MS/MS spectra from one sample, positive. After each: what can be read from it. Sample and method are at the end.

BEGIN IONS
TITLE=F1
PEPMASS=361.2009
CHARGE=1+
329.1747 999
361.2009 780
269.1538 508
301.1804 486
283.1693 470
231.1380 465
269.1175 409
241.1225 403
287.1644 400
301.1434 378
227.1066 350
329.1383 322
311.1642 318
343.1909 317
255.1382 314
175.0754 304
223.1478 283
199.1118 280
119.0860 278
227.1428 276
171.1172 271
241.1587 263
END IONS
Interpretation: Composition C21H29O5+; not identified further. (p = 0.99). It comes off at 585 s.
Peak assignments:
119.0860: C9H11+
171.1172: C13H15+ (C8H14O5 lost)
175.0754: C11H11O2+ (C10H18O3 lost)
199.1118: C14H15O+ (C7H14O4 lost)
227.1066: C15H15O2+ (C6H14O3 lost)
231.1380: C15H19O2+ (C6H10O3 lost)
241.1225: C16H17O2+ (C5H12O3 lost)
241.1587: C17H21O+ (C4H8O4 lost)
255.1382: C17H19O2+ (C4H10O3 lost)
269.1538: C18H21O2+ (C3H8O3 lost)
283.1693: C19H23O2+ (C2H6O3 lost)
287.1644: C18H23O3+ (C3H6O2 lost)
301.1434: C18H21O4+ (C3H8O lost)
301.1804: C19H25O3+ (C2H4O2 lost)
311.1642: C20H23O3+ (CH6O2 lost)
329.1747: C20H25O4+ (CH4O lost)
343.1909: C21H27O4+ (H2O lost)
361.2009: C21H29O5+ (precursor)

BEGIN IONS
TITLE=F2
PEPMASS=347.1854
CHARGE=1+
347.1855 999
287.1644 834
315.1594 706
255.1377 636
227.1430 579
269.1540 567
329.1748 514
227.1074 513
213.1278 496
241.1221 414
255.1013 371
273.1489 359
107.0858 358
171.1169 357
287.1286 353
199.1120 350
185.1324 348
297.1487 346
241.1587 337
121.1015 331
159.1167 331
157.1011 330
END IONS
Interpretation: Composition C20H27O5+; not identified further. (p = 1.00). It comes off at 586 s.
Peak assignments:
107.0858: C8H11+
121.1015: C9H13+
157.1011: C12H13+ (C8H14O5 lost)
159.1167: C12H15+ (C8H12O5 lost)
171.1169: C13H15+ (C7H12O5 lost)
185.1324: C14H17+ (C6H10O5 lost)
199.1120: C14H15O+ (C6H12O4 lost)
213.1278: C15H17O+ (C5H10O4 lost)
227.1074: C15H15O2+ (C5H12O3 lost)
227.1430: C16H19O+ (C4H8O4 lost)
241.1587: C17H21O+ (C3H6O4 lost)
269.1540: C18H21O2+ (C2H6O3 lost)
273.1489: C17H21O3+ (C3H6O2 lost)
287.1286: C17H19O4+ (C3H8O lost)
287.1644: C18H23O3+ (C2H4O2 lost)
297.1487: C19H21O3+ (CH6O2 lost)
315.1594: C19H23O4+ (CH4O lost)
329.1748: C20H25O4+ (H2O lost)
347.1855: C20H27O5+ (precursor)

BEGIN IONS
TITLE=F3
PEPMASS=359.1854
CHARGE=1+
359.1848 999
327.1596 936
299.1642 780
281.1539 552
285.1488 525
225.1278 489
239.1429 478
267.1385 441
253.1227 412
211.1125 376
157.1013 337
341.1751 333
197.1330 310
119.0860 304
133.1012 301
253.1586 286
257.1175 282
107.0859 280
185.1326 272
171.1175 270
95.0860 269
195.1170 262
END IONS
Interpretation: Composition C21H27O5+; not identified further. (p = 1.00). It comes off at 586 s.
Peak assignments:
95.0860: C7H11+
107.0859: C8H11+
119.0860: C9H11+
133.1012: C10H13+
157.1013: C12H13+
171.1175: C13H15+ (C8H12O5 lost)
185.1326: C14H17+ (C7H10O5 lost)
195.1170: C15H15+ (C6H12O5 lost)
197.1330: C15H17+ (C6H10O5 lost)
211.1125: C15H15O+ (C6H12O4 lost)
225.1278: C16H17O+ (C5H10O4 lost)
253.1227: C17H17O2+ (C4H10O3 lost)
253.1586: C18H21O+ (C3H6O4 lost)
257.1175: C16H17O3+ (C5H10O2 lost)
267.1385: C18H19O2+ (C3H8O3 lost)
281.1539: C19H21O2+ (C2H6O3 lost)
285.1488: C18H21O3+ (C3H6O2 lost)
299.1642: C19H23O3+ (C2H4O2 lost)
327.1596: C20H23O4+ (CH4O lost)
341.1751: C21H25O4+ (H2O lost)
359.1848: C21H27O5+ (precursor)

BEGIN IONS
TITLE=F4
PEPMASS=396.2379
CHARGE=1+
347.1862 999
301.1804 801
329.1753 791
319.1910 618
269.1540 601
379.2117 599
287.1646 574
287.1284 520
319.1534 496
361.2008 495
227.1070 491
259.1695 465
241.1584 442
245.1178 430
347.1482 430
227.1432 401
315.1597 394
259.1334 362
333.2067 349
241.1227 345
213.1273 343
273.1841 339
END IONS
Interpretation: Likely formula C21H30O6 ([M+NH4]+, ion C21H34NO6+). (p = 0.98). It comes off at 587 s.
Peak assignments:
213.1273: C15H17O+ (C6H17NO5 lost)
259.1695: C17H23O2+ (C4H11NO4 lost)
269.1540: C18H21O2+ (C3H13NO4 lost)
287.1646: C18H23O3+ (C3H11NO3 lost)
301.1804: C19H25O3+ (C2H9NO3 lost)
315.1597: C19H23O4+ (C2H11NO2 lost)
319.1910: C19H27O4+ (C2H7NO2 lost)
329.1753: C20H25O4+ (CH9NO2 lost)
333.2067: C20H29O4+ (CH5NO2 lost)
347.1862: C20H27O5+ (CH7NO lost)
361.2008: C21H29O5+ (H2O + NH3 lost)
379.2117: C21H31O6+ (NH3 lost)

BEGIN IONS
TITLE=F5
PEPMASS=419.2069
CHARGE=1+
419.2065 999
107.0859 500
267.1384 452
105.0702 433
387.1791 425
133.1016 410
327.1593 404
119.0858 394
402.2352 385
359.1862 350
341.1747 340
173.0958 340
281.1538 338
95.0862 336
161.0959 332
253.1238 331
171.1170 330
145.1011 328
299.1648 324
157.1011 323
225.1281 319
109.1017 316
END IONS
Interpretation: Composition C23H31O7+; not identified further. (p = 0.99). It comes off at 590 s.
Peak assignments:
95.0862: C7H11+
105.0702: C8H9+
107.0859: C8H11+
109.1017: C8H13+
119.0858: C9H11+
133.1016: C10H13+
145.1011: C11H13+
157.1011: C12H13+
161.0959: C11H13O+
171.1170: C13H15+
173.0958: C12H13O+
225.1281: C16H17O+ (C7H14O6 lost)
253.1238: C17H17O2+ (C6H14O5 lost)
267.1384: C18H19O2+ (C5H12O5 lost)
281.1538: C19H21O2+ (C4H10O5 lost)
299.1648: C19H23O3+ (C4H8O4 lost)
327.1593: C20H23O4+ (C3H8O3 lost)
341.1747: C21H25O4+ (C2H6O3 lost)
359.1862: C21H27O5+ (C2H4O2 lost)
419.2065: C23H31O7+ (precursor)

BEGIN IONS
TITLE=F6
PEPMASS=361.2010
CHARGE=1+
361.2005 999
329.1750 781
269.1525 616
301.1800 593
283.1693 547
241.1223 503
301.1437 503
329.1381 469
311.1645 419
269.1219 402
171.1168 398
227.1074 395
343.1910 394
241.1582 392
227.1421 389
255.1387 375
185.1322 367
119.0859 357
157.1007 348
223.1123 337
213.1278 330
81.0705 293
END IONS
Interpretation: Composition C21H29O5+; not identified further. (p = 0.99). It comes off at 591 s.
Peak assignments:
81.0705: C6H9+
119.0859: C9H11+
171.1168: C13H15+ (C8H14O5 lost)
185.1322: C14H17+ (C7H12O5 lost)
213.1278: C15H17O+ (C6H12O4 lost)
227.1074: C15H15O2+ (C6H14O3 lost)
241.1223: C16H17O2+ (C5H12O3 lost)
255.1387: C17H19O2+ (C4H10O3 lost)
283.1693: C19H23O2+ (C2H6O3 lost)
301.1437: C18H21O4+ (C3H8O lost)
301.1800: C19H25O3+ (C2H4O2 lost)
311.1645: C20H23O3+ (CH6O2 lost)
329.1750: C20H25O4+ (CH4O lost)
343.1910: C21H27O4+ (H2O lost)
361.2005: C21H29O5+ (precursor)

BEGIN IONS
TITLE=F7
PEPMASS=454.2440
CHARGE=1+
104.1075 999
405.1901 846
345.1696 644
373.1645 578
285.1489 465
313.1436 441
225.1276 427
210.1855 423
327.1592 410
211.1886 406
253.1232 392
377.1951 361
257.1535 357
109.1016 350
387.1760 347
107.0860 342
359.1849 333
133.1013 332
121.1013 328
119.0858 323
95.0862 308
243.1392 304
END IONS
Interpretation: Composition C23H36NO8+; not identified further. (p = 1.00). It comes off at 592 s.
Peak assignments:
95.0862: C7H11+
107.0860: C8H11+
109.1016: C8H13+
119.0858: C9H11+
121.1013: C9H13+
133.1013: C10H13+
210.1855: C13H24NO+
225.1276: C16H17O+
243.1392: C16H19O2+
257.1535: C17H21O2+ (C6H15NO6 lost)
327.1592: C20H23O4+ (C3H13NO4 lost)
345.1696: C20H25O5+ (C3H11NO3 lost)
373.1645: C21H25O6+ (C2H11NO2 lost)

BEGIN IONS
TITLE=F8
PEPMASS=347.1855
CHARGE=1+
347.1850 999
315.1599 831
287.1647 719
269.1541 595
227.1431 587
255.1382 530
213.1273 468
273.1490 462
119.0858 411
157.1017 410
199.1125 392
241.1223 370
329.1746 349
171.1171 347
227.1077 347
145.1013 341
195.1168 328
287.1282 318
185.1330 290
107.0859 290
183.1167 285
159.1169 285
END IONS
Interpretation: Composition C20H27O5+; not identified further. (p = 1.00). It comes off at 592 s.
Peak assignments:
107.0859: C8H11+
119.0858: C9H11+
145.1013: C11H13+
157.1017: C12H13+ (C8H14O5 lost)
159.1169: C12H15+ (C8H12O5 lost)
171.1171: C13H15+ (C7H12O5 lost)
183.1167: C14H15+ (C6H12O5 lost)
185.1330: C14H17+ (C6H10O5 lost)
195.1168: C15H15+ (C5H12O5 lost)
199.1125: C14H15O+ (C6H12O4 lost)
213.1273: C15H17O+ (C5H10O4 lost)
227.1077: C15H15O2+ (C5H12O3 lost)
227.1431: C16H19O+ (C4H8O4 lost)
241.1223: C16H17O2+ (C4H10O3 lost)
255.1382: C17H19O2+ (C3H8O3 lost)
269.1541: C18H21O2+ (C2H6O3 lost)
273.1490: C17H21O3+ (C3H6O2 lost)
287.1282: C17H19O4+ (C3H8O lost)
287.1647: C18H23O3+ (C2H4O2 lost)
315.1599: C19H23O4+ (CH4O lost)
329.1746: C20H25O4+ (H2O lost)
347.1850: C20H27O5+ (precursor)

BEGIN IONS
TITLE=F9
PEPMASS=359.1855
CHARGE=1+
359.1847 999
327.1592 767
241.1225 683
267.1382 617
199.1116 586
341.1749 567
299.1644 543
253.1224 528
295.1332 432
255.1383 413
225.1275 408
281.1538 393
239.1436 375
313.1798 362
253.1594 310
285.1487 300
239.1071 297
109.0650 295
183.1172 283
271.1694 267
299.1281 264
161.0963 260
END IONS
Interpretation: Composition C21H27O5+; not identified further. (p = 1.00). It comes off at 593 s.
Peak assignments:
109.0650: C7H9O+
161.0963: C11H13O+ (C10H14O4 lost)
183.1172: C14H15+ (C7H12O5 lost)
199.1116: C14H15O+ (C7H12O4 lost)
225.1275: C16H17O+ (C5H10O4 lost)
239.1071: C16H15O2+ (C5H12O3 lost)
239.1436: C17H19O+ (C4H8O4 lost)
241.1225: C16H17O2+ (C5H10O3 lost)
253.1224: C17H17O2+ (C4H10O3 lost)
253.1594: C18H21O+ (C3H6O4 lost)
255.1383: C17H19O2+ (C4H8O3 lost)
267.1382: C18H19O2+ (C3H8O3 lost)
271.1694: C18H23O2+ (C3H4O3 lost)
281.1538: C19H21O2+ (C2H6O3 lost)
285.1487: C18H21O3+ (C3H6O2 lost)
295.1332: C19H19O3+ (C2H8O2 lost)
299.1281: C18H19O4+ (C3H8O lost)
299.1644: C19H23O3+ (C2H4O2 lost)
313.1798: C20H25O3+ (CH2O2 lost)
327.1592: C20H23O4+ (CH4O lost)
341.1749: C21H25O4+ (H2O lost)
359.1847: C21H27O5+ (precursor)

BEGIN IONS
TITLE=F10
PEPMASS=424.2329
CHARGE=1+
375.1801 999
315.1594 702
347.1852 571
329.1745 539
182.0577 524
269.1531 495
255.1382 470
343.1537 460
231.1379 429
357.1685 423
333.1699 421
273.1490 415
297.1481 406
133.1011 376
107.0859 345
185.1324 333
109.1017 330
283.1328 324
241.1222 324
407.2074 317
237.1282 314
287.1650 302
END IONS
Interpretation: Likely formula C22H30O7 ([M+NH4]+, ion C22H34NO7+). (p = 0.95). It comes off at 593 s.
Peak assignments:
107.0859: C8H11+
109.1017: C8H13+
133.1011: C10H13+
182.0577: C9H10O4+•
185.1324: C14H17+
231.1379: C15H19O2+ (C7H15NO5 lost)
273.1490: C17H21O3+ (C5H13NO4 lost)
287.1650: C18H23O3+ (C4H11NO4 lost)
315.1594: C19H23O4+ (C3H11NO3 lost)
333.1699: C19H25O5+ (C3H9NO2 lost)
347.1852: C20H27O5+ (C2H7NO2 lost)
375.1801: C21H27O6+ (CH7NO lost)
407.2074: C22H31O7+ (NH3 lost)

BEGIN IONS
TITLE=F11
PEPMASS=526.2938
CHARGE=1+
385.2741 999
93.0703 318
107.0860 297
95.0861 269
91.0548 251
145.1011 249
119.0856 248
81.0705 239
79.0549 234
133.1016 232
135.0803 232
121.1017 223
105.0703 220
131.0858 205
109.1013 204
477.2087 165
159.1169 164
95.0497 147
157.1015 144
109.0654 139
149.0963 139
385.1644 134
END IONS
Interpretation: Fragments are those of a lysophosphatidylethanolamine. Mass fits LPE 22:6, C27H44NO7P, as [M+H]+. The chain is known only by its carbons and double bonds. It comes off at 595 s.
Peak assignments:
79.0549: C6H7+
81.0705: C6H9+
91.0548: C7H7+
93.0703: C7H9+
95.0497: C6H7O+
95.0861: C7H11+
105.0703: C8H9+
107.0860: C8H11+
109.0654: C7H9O+
109.1013: C8H13+
119.0856: C9H11+
121.1017: C9H13+
131.0858: C10H11+
133.1016: C10H13+
135.0803: C9H11O+
145.1011: C11H13+
149.0963: C10H13O+
157.1015: C12H13+
159.1169: C12H15+
385.2741: C25H37O3+ (C2H8NO4P lost)

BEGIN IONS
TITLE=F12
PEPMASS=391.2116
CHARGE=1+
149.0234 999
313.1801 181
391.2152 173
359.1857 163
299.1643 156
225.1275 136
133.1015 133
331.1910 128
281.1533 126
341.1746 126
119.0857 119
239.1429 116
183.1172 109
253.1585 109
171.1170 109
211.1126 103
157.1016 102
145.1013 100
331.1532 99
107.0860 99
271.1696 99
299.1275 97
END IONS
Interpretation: Composition C22H31O6+; not identified further. (p = 1.00). It comes off at 597 s.
Peak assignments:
107.0860: C8H11+
119.0857: C9H11+
133.1015: C10H13+
145.1013: C11H13+
149.0234: C8H5O3+
157.1016: C12H13+
171.1170: C13H15+
183.1172: C14H15+
211.1126: C15H15O+ (C7H16O5 lost)
225.1275: C16H17O+ (C6H14O5 lost)
271.1696: C18H23O2+ (C4H8O4 lost)
299.1643: C19H23O3+ (C3H8O3 lost)
313.1801: C20H25O3+ (C2H6O3 lost)
331.1910: C20H27O4+ (C2H4O2 lost)
341.1746: C21H25O4+ (CH6O2 lost)
359.1857: C21H27O5+ (CH4O lost)
391.2152: C22H31O6+ (precursor)

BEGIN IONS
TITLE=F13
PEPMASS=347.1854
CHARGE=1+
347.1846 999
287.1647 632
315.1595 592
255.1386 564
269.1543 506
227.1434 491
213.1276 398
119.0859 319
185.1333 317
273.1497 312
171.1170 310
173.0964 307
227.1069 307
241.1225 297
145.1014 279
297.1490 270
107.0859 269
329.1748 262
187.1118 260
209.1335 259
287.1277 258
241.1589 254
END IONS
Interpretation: Composition C20H27O5+; not identified further. (p = 1.00). It comes off at 598 s.
Peak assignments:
107.0859: C8H11+
119.0859: C9H11+
145.1014: C11H13+
171.1170: C13H15+ (C7H12O5 lost)
173.0964: C12H13O+ (C8H14O4 lost)
185.1333: C14H17+ (C6H10O5 lost)
187.1118: C13H15O+ (C7H12O4 lost)
209.1335: C16H17+ (C4H10O5 lost)
213.1276: C15H17O+ (C5H10O4 lost)
227.1069: C15H15O2+ (C5H12O3 lost)
227.1434: C16H19O+ (C4H8O4 lost)
241.1225: C16H17O2+ (C4H10O3 lost)
241.1589: C17H21O+ (C3H6O4 lost)
255.1386: C17H19O2+ (C3H8O3 lost)
269.1543: C18H21O2+ (C2H6O3 lost)
273.1497: C17H21O3+ (C3H6O2 lost)
287.1277: C17H19O4+ (C3H8O lost)
287.1647: C18H23O3+ (C2H4O2 lost)
297.1490: C19H21O3+ (CH6O2 lost)
315.1595: C19H23O4+ (CH4O lost)
329.1748: C20H25O4+ (H2O lost)
347.1846: C20H27O5+ (precursor)

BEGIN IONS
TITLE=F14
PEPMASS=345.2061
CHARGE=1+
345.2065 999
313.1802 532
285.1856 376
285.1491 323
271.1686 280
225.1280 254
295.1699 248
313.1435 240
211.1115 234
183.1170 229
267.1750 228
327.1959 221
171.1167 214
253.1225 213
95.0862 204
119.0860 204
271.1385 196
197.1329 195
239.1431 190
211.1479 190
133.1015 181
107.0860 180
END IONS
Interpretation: Composition C21H29O4+; not identified further. (p = 1.00). It comes off at 607 s.
Peak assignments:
95.0862: C7H11+
107.0860: C8H11+
119.0860: C9H11+
133.1015: C10H13+
171.1167: C13H15+ (C8H14O4 lost)
183.1170: C14H15+ (C7H14O4 lost)
197.1329: C15H17+ (C6H12O4 lost)
211.1115: C15H15O+ (C6H14O3 lost)
225.1280: C16H17O+ (C5H12O3 lost)
239.1431: C17H19O+ (C4H10O3 lost)
267.1750: C19H23O+ (C2H6O3 lost)
285.1491: C18H21O3+ (C3H8O lost)
285.1856: C19H25O2+ (C2H4O2 lost)
295.1699: C20H23O2+ (CH6O2 lost)
313.1802: C20H25O3+ (CH4O lost)
327.1959: C21H27O3+ (H2O lost)
345.2065: C21H29O4+ (precursor)

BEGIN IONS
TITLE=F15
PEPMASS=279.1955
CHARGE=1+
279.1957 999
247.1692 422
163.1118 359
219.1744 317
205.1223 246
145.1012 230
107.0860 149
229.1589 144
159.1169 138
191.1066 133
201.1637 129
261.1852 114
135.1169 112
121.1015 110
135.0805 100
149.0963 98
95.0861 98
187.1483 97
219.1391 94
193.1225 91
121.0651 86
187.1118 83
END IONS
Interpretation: Composition C17H27O3+; not identified further. (p = 1.00). It comes off at 609 s.
Peak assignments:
95.0861: C7H11+ (C10H16O3 lost)
107.0860: C8H11+ (C9H16O3 lost)
121.0651: C8H9O+ (C9H18O2 lost)
121.1015: C9H13+ (C8H14O3 lost)
135.0805: C9H11O+ (C8H16O2 lost)
135.1169: C10H15+ (C7H12O3 lost)
145.1012: C11H13+ (C6H14O3 lost)
149.0963: C10H13O+ (C7H14O2 lost)
159.1169: C12H15+ (C5H12O3 lost)
163.1118: C11H15O+ (C6H12O2 lost)
187.1483: C14H19+ (C3H8O3 lost)
191.1066: C12H15O2+ (C5H12O lost)
193.1225: C12H17O2+ (C5H10O lost)
201.1637: C15H21+ (C2H6O3 lost)
205.1223: C13H17O2+ (C4H10O lost)
219.1391: C14H19O2+ (C3H8O lost)
219.1744: C15H23O+ (C2H4O2 lost)
229.1589: C16H21O+ (CH6O2 lost)
247.1692: C16H23O2+ (CH4O lost)
261.1852: C17H25O2+ (H2O lost)
279.1957: C17H27O3+ (precursor)

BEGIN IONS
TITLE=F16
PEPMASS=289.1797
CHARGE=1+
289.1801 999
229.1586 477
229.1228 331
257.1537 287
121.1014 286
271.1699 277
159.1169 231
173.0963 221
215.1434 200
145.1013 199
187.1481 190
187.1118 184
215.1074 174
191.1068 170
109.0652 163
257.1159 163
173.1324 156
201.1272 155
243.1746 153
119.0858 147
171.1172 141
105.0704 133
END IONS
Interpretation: Composition C18H25O3+; not identified further. (p = 1.00). It comes off at 610 s.
Peak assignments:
105.0704: C8H9+ (C10H16O3 lost)
109.0652: C7H9O+ (C11H16O2 lost)
119.0858: C9H11+ (C9H14O3 lost)
121.1014: C9H13+ (C9H12O3 lost)
145.1013: C11H13+ (C7H12O3 lost)
159.1169: C12H15+ (C6H10O3 lost)
171.1172: C13H15+ (C5H10O3 lost)
173.0963: C12H13O+ (C6H12O2 lost)
173.1324: C13H17+ (C5H8O3 lost)
187.1118: C13H15O+ (C5H10O2 lost)
187.1481: C14H19+ (C4H6O3 lost)
191.1068: C12H15O2+ (C6H10O lost)
201.1272: C14H17O+ (C4H8O2 lost)
215.1074: C14H15O2+ (C4H10O lost)
215.1434: C15H19O+ (C3H6O2 lost)
229.1228: C15H17O2+ (C3H8O lost)
229.1586: C16H21O+ (C2H4O2 lost)
243.1746: C17H23O+ (CH2O2 lost)
257.1537: C17H21O2+ (CH4O lost)
271.1699: C18H23O2+ (H2O lost)
289.1801: C18H25O3+ (precursor)

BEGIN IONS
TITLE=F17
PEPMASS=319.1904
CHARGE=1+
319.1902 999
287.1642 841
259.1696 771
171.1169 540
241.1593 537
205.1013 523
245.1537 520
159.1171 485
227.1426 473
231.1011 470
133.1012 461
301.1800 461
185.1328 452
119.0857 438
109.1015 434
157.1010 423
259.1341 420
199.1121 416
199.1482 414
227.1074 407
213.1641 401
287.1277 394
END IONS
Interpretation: Composition C19H27O4+; not identified further. (p = 1.00). It comes off at 611 s.
Peak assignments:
109.1015: C8H13+
119.0857: C9H11+
133.1012: C10H13+ (C9H14O4 lost)
157.1010: C12H13+ (C7H14O4 lost)
159.1171: C12H15+ (C7H12O4 lost)
171.1169: C13H15+ (C6H12O4 lost)
185.1328: C14H17+ (C5H10O4 lost)
199.1121: C14H15O+ (C5H12O3 lost)
199.1482: C15H19+ (C4H8O4 lost)
205.1013: C16H13+ (C3H14O4 lost)
213.1641: C16H21+ (C3H6O4 lost)
241.1593: C17H21O+ (C2H6O3 lost)
245.1537: C16H21O2+ (C3H6O2 lost)
259.1341: C16H19O3+ (C3H8O lost)
259.1696: C17H23O2+ (C2H4O2 lost)
287.1642: C18H23O3+ (CH4O lost)
301.1800: C19H25O3+ (H2O lost)
319.1902: C19H27O4+ (precursor)

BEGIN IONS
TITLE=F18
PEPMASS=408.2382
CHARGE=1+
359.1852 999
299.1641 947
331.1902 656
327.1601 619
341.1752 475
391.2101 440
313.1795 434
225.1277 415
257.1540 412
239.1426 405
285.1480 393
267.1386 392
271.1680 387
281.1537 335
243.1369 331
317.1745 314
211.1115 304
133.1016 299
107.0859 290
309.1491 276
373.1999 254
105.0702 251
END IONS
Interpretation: Likely formula C22H30O6 ([M+NH4]+, ion C22H34NO6+). (p = 0.98). It comes off at 611 s.
Peak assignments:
105.0702: C8H9+
107.0859: C8H11+
133.1016: C10H13+
257.1540: C17H21O2+ (C5H13NO4 lost)
281.1537: C19H21O2+ (C3H13NO4 lost)
299.1641: C19H23O3+ (C3H11NO3 lost)
309.1491: C20H21O3+ (C2H13NO3 lost)
327.1601: C20H23O4+ (C2H11NO2 lost)
331.1902: C20H27O4+ (C2H7NO2 lost)
341.1752: C21H25O4+ (CH9NO2 lost)
359.1852: C21H27O5+ (CH7NO lost)

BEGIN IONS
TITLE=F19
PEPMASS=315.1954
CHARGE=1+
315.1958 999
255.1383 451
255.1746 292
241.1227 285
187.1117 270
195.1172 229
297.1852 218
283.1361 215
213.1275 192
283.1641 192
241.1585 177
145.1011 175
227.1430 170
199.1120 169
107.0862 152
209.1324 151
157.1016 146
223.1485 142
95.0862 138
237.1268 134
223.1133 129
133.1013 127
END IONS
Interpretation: Composition C20H27O3+; not identified further. (p = 1.00). It comes off at 612 s.
Peak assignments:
95.0862: C7H11+
107.0862: C8H11+
133.1013: C10H13+ (C10H14O3 lost)
145.1011: C11H13+ (C9H14O3 lost)
157.1016: C12H13+ (C8H14O3 lost)
187.1117: C13H15O+ (C7H12O2 lost)
195.1172: C15H15+ (C5H12O3 lost)
199.1120: C14H15O+ (C6H12O2 lost)
209.1324: C16H17+ (C4H10O3 lost)
213.1275: C15H17O+ (C5H10O2 lost)
223.1485: C17H19+ (C3H8O3 lost)
227.1430: C16H19O+ (C4H8O2 lost)
241.1227: C16H17O2+ (C4H10O lost)
255.1383: C17H19O2+ (C3H8O lost)
255.1746: C18H23O+ (C2H4O2 lost)
297.1852: C20H25O2+ (H2O lost)
315.1958: C20H27O3+ (precursor)

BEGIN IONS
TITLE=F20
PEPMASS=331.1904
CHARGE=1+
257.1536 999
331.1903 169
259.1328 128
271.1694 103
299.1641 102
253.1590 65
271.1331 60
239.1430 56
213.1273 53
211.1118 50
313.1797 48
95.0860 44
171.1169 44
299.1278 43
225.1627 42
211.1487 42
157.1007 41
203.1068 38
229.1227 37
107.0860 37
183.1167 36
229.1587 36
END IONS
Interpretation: Composition C20H27O4+; not identified further. (p = 1.00). It comes off at 613 s.
Peak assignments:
95.0860: C7H11+
171.1169: C13H15+ (C7H12O4 lost)
211.1118: C15H15O+ (C5H12O3 lost)
211.1487: C16H19+ (C4H8O4 lost)
213.1273: C15H17O+ (C5H10O3 lost)
239.1430: C17H19O+ (C3H8O3 lost)
253.1590: C18H21O+ (C2H6O3 lost)
257.1536: C17H21O2+ (C3H6O2 lost)
259.1328: C16H19O3+ (C4H8O lost)
271.1331: C17H19O3+ (C3H8O lost)
271.1694: C18H23O2+ (C2H4O2 lost)
299.1641: C19H23O3+ (CH4O lost)
313.1797: C20H25O3+ (H2O lost)
331.1903: C20H27O4+ (precursor)

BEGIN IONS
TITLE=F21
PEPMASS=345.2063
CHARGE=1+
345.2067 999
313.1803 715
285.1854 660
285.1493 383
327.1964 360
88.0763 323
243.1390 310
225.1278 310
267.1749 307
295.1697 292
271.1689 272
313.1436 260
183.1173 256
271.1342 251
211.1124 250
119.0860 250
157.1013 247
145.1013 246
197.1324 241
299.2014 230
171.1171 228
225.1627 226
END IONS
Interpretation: Composition C21H29O4+; not identified further. (p = 1.00). It comes off at 615 s.
Peak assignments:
119.0860: C9H11+
145.1013: C11H13+
157.1013: C12H13+ (C9H16O4 lost)
171.1171: C13H15+ (C8H14O4 lost)
183.1173: C14H15+ (C7H14O4 lost)
197.1324: C15H17+ (C6H12O4 lost)
211.1124: C15H15O+ (C6H14O3 lost)
225.1278: C16H17O+ (C5H12O3 lost)
243.1390: C16H19O2+ (C5H10O2 lost)
267.1749: C19H23O+ (C2H6O3 lost)
271.1342: C17H19O3+ (C4H10O lost)
285.1493: C18H21O3+ (C3H8O lost)
285.1854: C19H25O2+ (C2H4O2 lost)
295.1697: C20H23O2+ (CH6O2 lost)
299.2014: C20H27O2+ (CH2O2 lost)
313.1803: C20H25O3+ (CH4O lost)
327.1964: C21H27O3+ (H2O lost)
345.2067: C21H29O4+ (precursor)

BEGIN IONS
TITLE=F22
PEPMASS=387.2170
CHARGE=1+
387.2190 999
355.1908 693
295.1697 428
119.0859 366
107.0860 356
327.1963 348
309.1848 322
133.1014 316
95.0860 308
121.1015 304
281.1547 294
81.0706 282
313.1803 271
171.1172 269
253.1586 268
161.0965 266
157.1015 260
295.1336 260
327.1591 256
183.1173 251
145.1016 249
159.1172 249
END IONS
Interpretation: Composition C23H31O5+; not identified further. (p = 1.00). It comes off at 619 s.
Peak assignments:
81.0706: C6H9+
95.0860: C7H11+
107.0860: C8H11+
119.0859: C9H11+
121.1015: C9H13+
133.1014: C10H13+
145.1016: C11H13+
157.1015: C12H13+
159.1172: C12H15+
161.0965: C11H13O+
171.1172: C13H15+
183.1173: C14H15+
253.1586: C18H21O+ (C5H10O4 lost)
281.1547: C19H21O2+ (C4H10O3 lost)
295.1697: C20H23O2+ (C3H8O3 lost)
309.1848: C21H25O2+ (C2H6O3 lost)
313.1803: C20H25O3+ (C3H6O2 lost)
327.1591: C20H23O4+ (C3H8O lost)
327.1963: C21H27O3+ (C2H4O2 lost)
355.1908: C22H27O4+ (CH4O lost)
387.2190: C23H31O5+ (precursor)

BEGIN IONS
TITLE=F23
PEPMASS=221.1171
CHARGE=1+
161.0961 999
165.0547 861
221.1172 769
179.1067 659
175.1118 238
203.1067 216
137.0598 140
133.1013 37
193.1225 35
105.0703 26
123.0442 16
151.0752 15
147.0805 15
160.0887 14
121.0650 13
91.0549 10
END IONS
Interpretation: Composition C13H17O3+; not identified further. (p = 1.00). It comes off at 620 s.
Peak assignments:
137.0598: C8H9O2+ (C5H8O lost)
161.0961: C11H13O+ (C2H4O2 lost)
165.0547: C9H9O3+ (C4H8 lost)
175.1118: C12H15O+ (CH2O2 lost)
179.1067: C11H15O2+ (C2H2O lost)
203.1067: C13H15O2+ (H2O lost)
221.1172: C13H17O3+ (precursor)

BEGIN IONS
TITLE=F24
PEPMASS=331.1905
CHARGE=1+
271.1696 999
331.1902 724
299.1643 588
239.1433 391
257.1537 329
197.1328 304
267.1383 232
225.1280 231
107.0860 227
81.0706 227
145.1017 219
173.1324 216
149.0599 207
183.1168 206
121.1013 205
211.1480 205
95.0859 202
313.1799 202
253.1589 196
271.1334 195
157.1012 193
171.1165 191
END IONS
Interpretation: Composition C20H27O4+; not identified further. (p = 1.00). It comes off at 623 s.
Peak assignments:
81.0706: C6H9+
95.0859: C7H11+
107.0860: C8H11+
121.1013: C9H13+
145.1017: C11H13+ (C9H14O4 lost)
149.0599: C9H9O2+ (C11H18O2 lost)
157.1012: C12H13+ (C8H14O4 lost)
171.1165: C13H15+ (C7H12O4 lost)
173.1324: C13H17+ (C7H10O4 lost)
183.1168: C14H15+ (C6H12O4 lost)
197.1328: C15H17+ (C5H10O4 lost)
211.1480: C16H19+ (C4H8O4 lost)
225.1280: C16H17O+ (C4H10O3 lost)
239.1433: C17H19O+ (C3H8O3 lost)
253.1589: C18H21O+ (C2H6O3 lost)
257.1537: C17H21O2+ (C3H6O2 lost)
267.1383: C18H19O2+ (C2H8O2 lost)
271.1334: C17H19O3+ (C3H8O lost)
271.1696: C18H23O2+ (C2H4O2 lost)
299.1643: C19H23O3+ (CH4O lost)
313.1799: C20H25O3+ (H2O lost)
331.1902: C20H27O4+ (precursor)

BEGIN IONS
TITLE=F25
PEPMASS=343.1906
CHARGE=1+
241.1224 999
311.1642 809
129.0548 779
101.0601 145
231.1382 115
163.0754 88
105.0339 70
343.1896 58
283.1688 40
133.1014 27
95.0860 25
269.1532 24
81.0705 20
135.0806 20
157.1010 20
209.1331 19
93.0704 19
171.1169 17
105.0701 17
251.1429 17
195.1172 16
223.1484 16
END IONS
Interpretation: Composition C21H27O4+; not identified further. (p = 1.00). It comes off at 628 s.
Peak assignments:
101.0601: C5H9O2+
105.0339: C7H5O+
129.0548: C6H9O3+
163.0754: C10H11O2+ (C11H16O2 lost)
231.1382: C15H19O2+ (C6H8O2 lost)
241.1224: C16H17O2+ (C5H10O2 lost)
311.1642: C20H23O3+ (CH4O lost)
343.1896: C21H27O4+ (precursor)

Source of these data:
Source given for the study: environmental samples
MS platform: Q Exactive
Preparation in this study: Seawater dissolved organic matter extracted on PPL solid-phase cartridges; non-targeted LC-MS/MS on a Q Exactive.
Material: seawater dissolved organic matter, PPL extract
Extract: PPL solid-phase extraction
Setting: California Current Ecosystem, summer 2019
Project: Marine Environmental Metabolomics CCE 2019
